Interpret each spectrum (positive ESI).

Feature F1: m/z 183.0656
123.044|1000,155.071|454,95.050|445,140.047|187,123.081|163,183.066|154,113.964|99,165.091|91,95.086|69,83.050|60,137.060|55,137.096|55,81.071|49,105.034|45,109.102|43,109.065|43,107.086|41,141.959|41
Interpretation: Likely formula C9H10O4 ([M+H]+, ion C9H11O4+). Confidence 0.94. Eluted at 13.3 min.
Candidates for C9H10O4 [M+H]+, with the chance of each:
Syringaldehyde, COc1cc(C=O)cc(OC)c1O: 28%
5-hydroxy-2,4-dimethoxybenzaldehyde, COc1cc(OC)c(C=O)cc1O: 3%
4-hydroxy-2,5-dimethoxybenzaldehyde, COc1cc(C=O)c(OC)cc1O: 3%
other: 66%
Fragment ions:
81.071 C6H9+
83.050 C5H7O+
95.050 C6H7O+ (loss of C3H4O3)
95.086 C7H11+ (loss of C2O4)
105.034 C7H5O+ (loss of C2H6O3)
109.065 C7H9O+ (loss of C2H2O3)
123.044 C7H7O2+ (loss of C2H4O2)
137.060 C8H9O2+ (loss of CH2O2)
140.047 C7H8O3+•
155.071 C8H11O3+ (loss of CO)
183.066 C9H11O4+ (precursor)

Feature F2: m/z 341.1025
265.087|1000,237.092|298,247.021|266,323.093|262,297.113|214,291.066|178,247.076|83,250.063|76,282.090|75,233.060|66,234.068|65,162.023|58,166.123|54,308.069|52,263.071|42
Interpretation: Likely formula C19H16O6 ([M+H]+, ion C19H17O6+). Confidence 0.93. Eluted at 13.4 min.
Fragment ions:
233.060 C16H9O2+
237.092 C16H13O2+
247.076 C17H11O2+ (loss of C2H6O4)
263.071 C17H11O3+ (loss of C2H6O3)
265.087 C17H13O3+ (loss of C2H4O3)
291.066 C18H11O4+ (loss of CH6O2)
297.113 C18H17O4+ (loss of CO2)
323.093 C19H15O5+ (loss of H2O)

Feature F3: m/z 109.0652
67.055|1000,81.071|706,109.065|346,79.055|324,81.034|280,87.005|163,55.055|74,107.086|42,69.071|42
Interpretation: Ion formula C7H9O+; adduct and structure open. Confidence 1.00. Eluted at 13.2 min.
Fragment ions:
55.055 C4H7+ (loss of C3H2O)
67.055 C5H7+ (loss of C2H2O)
79.055 C6H7+ (loss of CH2O)
81.034 C5H5O+ (loss of C2H4)
81.071 C6H9+ (loss of CO)
109.065 C7H9O+ (precursor)

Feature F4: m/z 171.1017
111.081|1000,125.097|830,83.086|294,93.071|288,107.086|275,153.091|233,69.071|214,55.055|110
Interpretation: Ion formula C9H15O3+; adduct and structure open. Confidence 1.00. Eluted at 13.4 min.
Fragment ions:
55.055 C4H7+
69.071 C5H9+
83.086 C6H11+ (loss of C3H4O3)
93.071 C7H9+ (loss of C2H6O3)
107.086 C8H11+ (loss of CH2O2 + H2O)
111.081 C7H11O+ (loss of C2H4O2)
125.097 C8H13O+ (loss of CH2O2)
153.091 C9H13O2+ (loss of H2O)

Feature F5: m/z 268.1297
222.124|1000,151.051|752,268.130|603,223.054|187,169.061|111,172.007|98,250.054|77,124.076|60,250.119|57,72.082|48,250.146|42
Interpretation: Likely formula C12H17N3O4 ([M+H]+, ion C12H18N3O4+). Class: Carboxylic acids and derivatives. Confidence 0.81. Eluted at 13.3 min.
Fragment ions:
72.082 C4H10N+
124.076 C7H10NO+
151.051 C7H7N2O2+
169.061 C7H9N2O3+ (loss of C5H9NO)
222.124 C11H16N3O2+ (loss of CH2O2)
268.130 C12H18N3O4+ (precursor)

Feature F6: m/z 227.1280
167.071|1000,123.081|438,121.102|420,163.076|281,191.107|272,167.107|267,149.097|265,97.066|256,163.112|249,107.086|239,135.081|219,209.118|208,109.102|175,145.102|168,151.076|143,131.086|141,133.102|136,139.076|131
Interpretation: Ion formula C12H19O4+; adduct and structure open. Confidence 1.00. Eluted at 13.4 min.
Fragment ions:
97.066 C6H9O+
107.086 C8H11+
109.102 C8H13+
121.102 C9H13+
123.081 C8H11O+
131.086 C10H11+ (loss of C2H8O4)
133.102 C10H13+ (loss of C2H6O4)
135.081 C9H11O+ (loss of C3H8O3)
139.076 C8H11O2+ (loss of C4H8O2)
145.102 C11H13+ (loss of CH6O4)
149.097 C10H13O+ (loss of C2H6O3)
151.076 C9H11O2+ (loss of C3H8O2)
163.076 C10H11O2+ (loss of C2H8O2)
163.112 C11H15O+ (loss of CH2O2 + H2O)
167.071 C9H11O3+ (loss of C3H8O)
167.107 C10H15O2+ (loss of C2H4O2)
191.107 C12H15O2+ (loss of 2 H2O)
209.118 C12H17O3+ (loss of H2O)

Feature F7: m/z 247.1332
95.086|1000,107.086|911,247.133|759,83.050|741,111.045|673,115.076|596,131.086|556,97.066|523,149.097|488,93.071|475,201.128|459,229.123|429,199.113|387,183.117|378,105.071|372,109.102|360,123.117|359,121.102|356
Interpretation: Ion formula C15H19O3+; adduct and structure open. Confidence 1.00. Eluted at 13.3 min.
Fragment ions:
83.050 C5H7O+
93.071 C7H9+
95.086 C7H11+
97.066 C6H9O+
105.071 C8H9+
107.086 C8H11+
109.102 C8H13+
111.045 C6H7O2+
115.076 C6H11O2+
121.102 C9H13+
123.117 C9H15+
131.086 C10H11+
149.097 C10H13O+ (loss of C5H6O2)
183.117 C14H15+ (loss of CH2O2 + H2O)
199.113 C14H15O+ (loss of CH4O2)
201.128 C14H17O+ (loss of CH2O2)
229.123 C15H17O2+ (loss of H2O)
247.133 C15H19O3+ (precursor)

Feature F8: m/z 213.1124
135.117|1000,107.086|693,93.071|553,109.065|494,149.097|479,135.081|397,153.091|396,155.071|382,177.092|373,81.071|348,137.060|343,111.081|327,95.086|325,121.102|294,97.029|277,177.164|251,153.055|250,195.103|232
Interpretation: Ion formula C11H17O4+; adduct and structure open. Confidence 0.99. Eluted at 13.3 min.
Fragment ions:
81.071 C6H9+
93.071 C7H9+
95.086 C7H11+
97.029 C5H5O2+
107.086 C8H11+
109.065 C7H9O+
111.081 C7H11O+
121.102 C9H13+ (loss of C2H4O4)
135.081 C9H11O+ (loss of C2H6O3)
135.117 C10H15+ (loss of CH2O4)
137.060 C8H9O2+ (loss of C3H8O2)
149.097 C10H13O+ (loss of CH2O2 + H2O)
153.055 C8H9O3+ (loss of C3H8O)
153.091 C9H13O2+ (loss of C2H4O2)
155.071 C8H11O3+ (loss of C3H6O)
177.092 C11H13O2+ (loss of 2 H2O)
195.103 C11H15O3+ (loss of H2O)

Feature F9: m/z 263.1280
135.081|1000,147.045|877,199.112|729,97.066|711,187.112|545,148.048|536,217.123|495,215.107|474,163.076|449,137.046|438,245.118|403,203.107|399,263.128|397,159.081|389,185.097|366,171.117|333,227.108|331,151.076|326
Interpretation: Precursor ion composition C15H19O4+; no structure assigned. Eluted at 13.4 min.
Fragment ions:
97.066 C6H9O+
135.081 C9H11O+
147.045 C9H7O2+
151.076 C9H11O2+
159.081 C11H11O+
163.076 C10H11O2+
171.117 C13H15+ (loss of C2H4O4)
185.097 C13H13O+ (loss of C2H6O3)
187.112 C13H15O+ (loss of C2H4O3)
199.112 C14H15O+ (loss of CH2O2 + H2O)
203.107 C13H15O2+ (loss of C2H4O2)
215.107 C14H15O2+ (loss of CH4O2)
217.123 C14H17O2+ (loss of CH2O2)
227.108 C15H15O2+ (loss of 2 H2O)
263.128 C15H19O4+ (precursor)

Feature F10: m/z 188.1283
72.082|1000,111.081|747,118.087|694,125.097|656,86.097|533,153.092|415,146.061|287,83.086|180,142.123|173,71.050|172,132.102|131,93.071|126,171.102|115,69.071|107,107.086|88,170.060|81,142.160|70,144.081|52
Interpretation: Likely formula C9H17NO3 ([M+H]+, ion C9H18NO3+). Class: Carboxylic acids and derivatives. Confidence 0.95. Eluted at 13.4 min.
Fragment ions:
69.071 C5H9+
71.050 C4H7O+
72.082 C4H10N+
83.086 C6H11+
86.097 C5H12N+
93.071 C7H9+ (loss of C2H9NO3)
107.086 C8H11+ (loss of CH7NO3)
111.081 C7H11O+ (loss of C2H7NO2)
118.087 C5H12NO2+ (loss of C4H6O)
125.097 C8H13O+ (loss of CH5NO2)
132.102 C6H14NO2+ (loss of C3H4O)
142.123 C8H16NO+ (loss of CH2O2)
153.092 C9H13O2+ (loss of H2O + NH3)
171.102 C9H15O3+ (loss of NH3)

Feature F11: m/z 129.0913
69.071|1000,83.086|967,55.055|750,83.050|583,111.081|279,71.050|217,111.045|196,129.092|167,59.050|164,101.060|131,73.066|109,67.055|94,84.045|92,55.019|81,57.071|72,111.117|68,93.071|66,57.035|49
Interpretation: Likely formula C7H12O2 ([M+H]+, ion C7H13O2+). Confidence 0.90. Eluted at 13.3 min.
Fragment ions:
55.019 C3H3O+ (loss of C4H10O)
55.055 C4H7+ (loss of C3H6O2)
57.035 C3H5O+ (loss of C4H8O)
57.071 C4H9+ (loss of C3H4O2)
59.050 C3H7O+ (loss of C4H6O)
67.055 C5H7+ (loss of C2H6O2)
69.071 C5H9+ (loss of C2H4O2)
71.050 C4H7O+ (loss of C3H6O)
73.066 C4H9O+ (loss of C3H4O)
83.050 C5H7O+ (loss of C2H6O)
83.086 C6H11+ (loss of CH2O2)
93.071 C7H9+ (loss of 2 H2O)
101.060 C5H9O2+ (loss of C2H4)
111.081 C7H11O+ (loss of H2O)
129.092 C7H13O2+ (precursor)

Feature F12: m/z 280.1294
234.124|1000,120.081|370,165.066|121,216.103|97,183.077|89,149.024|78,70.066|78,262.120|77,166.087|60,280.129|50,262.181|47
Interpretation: Best ion formula, uncertain: C13H18N3O4+. Confidence 0.51. Eluted at 13.3 min.
Candidates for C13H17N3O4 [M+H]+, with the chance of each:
Cc1nn(C)c(=O)c(C(=O)N2CCCC2C(=O)O)c1C: 30%
other: 70%
Fragment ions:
70.066 C4H8N+
120.081 C8H10N+
149.024 C8H5O3+
165.066 C8H9N2O2+
166.087 C9H12NO2+
183.077 C8H11N2O3+ (loss of C5H7NO)
234.124 C12H16N3O2+ (loss of CH2O2)
262.120 C13H16N3O3+ (loss of H2O)
280.129 C13H18N3O4+ (precursor)

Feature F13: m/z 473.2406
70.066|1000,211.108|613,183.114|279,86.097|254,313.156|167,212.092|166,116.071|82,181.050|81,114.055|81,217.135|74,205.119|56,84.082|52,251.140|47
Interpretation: Likely formula C24H32N4O6 ([M+H]+, ion C24H33N4O6+). Confidence 0.91. Eluted at 13.3 min.
Fragment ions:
70.066 C4H8N+
84.082 C5H10N+
86.097 C5H12N+
114.055 C5H8NO2+
116.071 C5H10NO2+
181.050 C9H9O4+
183.114 C9H15N2O2+
205.119 C8H17N2O4+
211.108 C10H15N2O3+
212.092 C10H14NO4+
217.135 C13H17N2O+
251.140 C13H19N2O3+
313.156 C18H21N2O3+

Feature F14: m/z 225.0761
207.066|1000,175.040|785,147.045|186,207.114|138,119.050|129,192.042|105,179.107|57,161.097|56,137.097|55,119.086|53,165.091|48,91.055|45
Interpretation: Tentative: Sinapic acid (C11H12O5, [M+H]+), COc1cc(C=CC(=O)O)cc(OC)c1O, or a close isomer. (Phenylpropanoids and polyketides / Cinnamic acids and derivatives). Eluted at 13.3 min.
Fragment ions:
91.055 C7H7+
119.050 C8H7O+
147.045 C9H7O2+ (loss of C2H6O3)
175.040 C10H7O3+ (loss of CH6O2)
192.042 C10H8O4+•
207.066 C11H11O4+ (loss of H2O)

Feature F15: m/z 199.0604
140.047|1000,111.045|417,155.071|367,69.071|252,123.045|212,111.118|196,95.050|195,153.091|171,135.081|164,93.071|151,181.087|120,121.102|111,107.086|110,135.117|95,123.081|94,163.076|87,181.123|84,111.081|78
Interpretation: Likely formula C9H10O5 ([M+H]+, ion C9H11O5+). Confidence 0.99. Eluted at 13.3 min.
Candidates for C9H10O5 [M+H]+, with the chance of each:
Syringic acid, COc1cc(C(=O)O)cc(OC)c1O: 28%
3-Hydroxy-4,5-dimethoxybenzoic acid, COc1cc(C(=O)O)cc(O)c1OC: 13%
other: 59%
Fragment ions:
69.071 C5H9+
93.071 C7H9+
95.050 C6H7O+
111.045 C6H7O2+ (loss of C3H4O3)
111.081 C7H11O+ (loss of C2O4)
123.045 C7H7O2+ (loss of C2H4O3)
140.047 C7H8O3+•
155.071 C8H11O3+ (loss of CO2)

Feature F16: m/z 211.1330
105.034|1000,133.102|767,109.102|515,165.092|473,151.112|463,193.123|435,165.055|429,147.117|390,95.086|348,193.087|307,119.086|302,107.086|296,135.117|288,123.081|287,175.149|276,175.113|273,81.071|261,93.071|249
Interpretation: Ion formula C12H19O3+; adduct and structure open. Confidence 1.00. Eluted at 13.4 min.
Fragment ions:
81.071 C6H9+
93.071 C7H9+
95.086 C7H11+
105.034 C7H5O+
107.086 C8H11+
109.102 C8H13+
119.086 C9H11+ (loss of C3H8O3)
123.081 C8H11O+ (loss of C4H8O2)
133.102 C10H13+ (loss of C2H6O3)
135.117 C10H15+ (loss of C2H4O3)
147.117 C11H15+ (loss of CH2O2 + H2O)
151.112 C10H15O+ (loss of C2H4O2)
165.092 C10H13O2+ (loss of C2H6O)
175.113 C12H15O+ (loss of 2 H2O)
193.123 C12H17O2+ (loss of H2O)

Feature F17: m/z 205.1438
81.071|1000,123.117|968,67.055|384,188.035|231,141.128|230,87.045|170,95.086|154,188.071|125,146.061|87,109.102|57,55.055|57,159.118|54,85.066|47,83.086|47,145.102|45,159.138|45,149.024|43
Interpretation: Likely formula C10H20O4 ([M+H]+, ion C10H21O4+). Confidence 0.99. Eluted at 13.4 min.
Candidates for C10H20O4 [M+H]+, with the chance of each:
2,10-dihydroxydecanoic acid, O=C(O)C(O)CCCCCCCCO: 16%
other: 84%
Fragment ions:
55.055 C4H7+
67.055 C5H7+
81.071 C6H9+
83.086 C6H11+
85.066 C5H9O+
87.045 C4H7O2+
95.086 C7H11+
109.102 C8H13+ (loss of C2H8O4)
123.117 C9H15+ (loss of CH6O4)
141.128 C9H17O+ (loss of CH2O2 + H2O)
159.138 C9H19O2+ (loss of CH2O2)

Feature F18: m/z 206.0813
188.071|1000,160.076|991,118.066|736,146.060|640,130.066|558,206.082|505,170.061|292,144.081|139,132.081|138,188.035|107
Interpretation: [M+H]+, C11H11NO3, c1cccc2[nH]cc(CC(O)C(=O)O)c12, Indolelactic acid [level 2]. (Indoles and derivatives). Eluted at 13.4 min.
Fragment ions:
118.066 C8H8N+ (loss of C3H4O3)
130.066 C9H8N+ indolylmethyl (quinolinium)
132.081 C9H10N+ (loss of C2H2O3)
144.081 C10H10N+ (loss of CH2O3)
146.060 C9H8NO+ (loss of C2H4O2)
160.076 C10H10NO+ (loss of CH2O2)
170.061 C11H8NO+ (loss of 2 H2O)
188.071 C11H10NO2+ (loss of H2O)
206.082 C11H12NO3+ (precursor)

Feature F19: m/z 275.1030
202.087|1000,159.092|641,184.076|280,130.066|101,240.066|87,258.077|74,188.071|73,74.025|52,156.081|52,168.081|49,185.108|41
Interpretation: Likely formula C14H14N2O4 ([M+H]+, ion C14H15N2O4+). Confidence 0.97. Eluted at 13.3 min.
Candidates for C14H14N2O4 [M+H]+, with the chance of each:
CC1(C(=O)O)NC(C(=O)O)Cc2c1[nH]c1ccccc21: 31%
O=C(O)CC1NC(C(=O)O)Cc2c1[nH]c1ccccc21 (in silico): 9%
3-(1H-indol-3-yl)-2-(2-oxopropanoylamino)propanoic acid, CC(=O)C(=O)NC(Cc1c[nH]c2ccccc12)C(=O)O (in silico): 3%
other: 57%
Fragment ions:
74.025 C2H4NO2+
130.066 C9H8N+
156.081 C11H10N+
159.092 C10H11N2+
168.081 C12H10N+
184.076 C12H10NO+ (loss of C2H5NO3)
185.108 C12H13N2+ (loss of C2H2O4)
188.071 C11H10NO2+ (loss of C3H5NO2)
202.087 C12H12NO2+ (loss of C2H3NO2)
240.066 C14H10NO3+ (loss of H2O + NH3)
258.077 C14H12NO4+ (loss of NH3)

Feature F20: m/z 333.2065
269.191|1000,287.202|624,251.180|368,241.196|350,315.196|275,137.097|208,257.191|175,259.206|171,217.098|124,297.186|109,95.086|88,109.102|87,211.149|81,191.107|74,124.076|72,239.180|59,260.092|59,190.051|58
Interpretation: Likely formula C20H28O4 ([M+H]+, ion C20H29O4+). Confidence 0.71. Eluted at 13.3 min.
Fragment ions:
95.086 C7H11+
109.102 C8H13+
137.097 C9H13O+
191.107 C12H15O2+
211.149 C16H19+
239.180 C18H23+ (loss of C2H6O4)
241.196 C18H25+ (loss of C2H4O4)
251.180 C19H23+ (loss of CH6O4)
257.191 C18H25O+ (loss of C2H4O3)
259.206 C18H27O+ (loss of C2H2O3)
269.191 C19H25O+ (loss of CH2O2 + H2O)
287.202 C19H27O2+ (loss of CH2O2)
297.186 C20H25O2+ (loss of 2 H2O)
315.196 C20H27O3+ (loss of H2O)

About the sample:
Source given for the study: C57BL/6
Acquired on: Q-Exactive
Study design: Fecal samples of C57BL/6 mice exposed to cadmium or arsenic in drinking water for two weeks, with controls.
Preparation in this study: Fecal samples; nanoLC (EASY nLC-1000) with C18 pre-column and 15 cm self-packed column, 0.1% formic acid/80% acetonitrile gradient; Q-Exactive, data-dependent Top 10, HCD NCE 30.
Method: nanoLC Q-Exactive positive DDA
Project: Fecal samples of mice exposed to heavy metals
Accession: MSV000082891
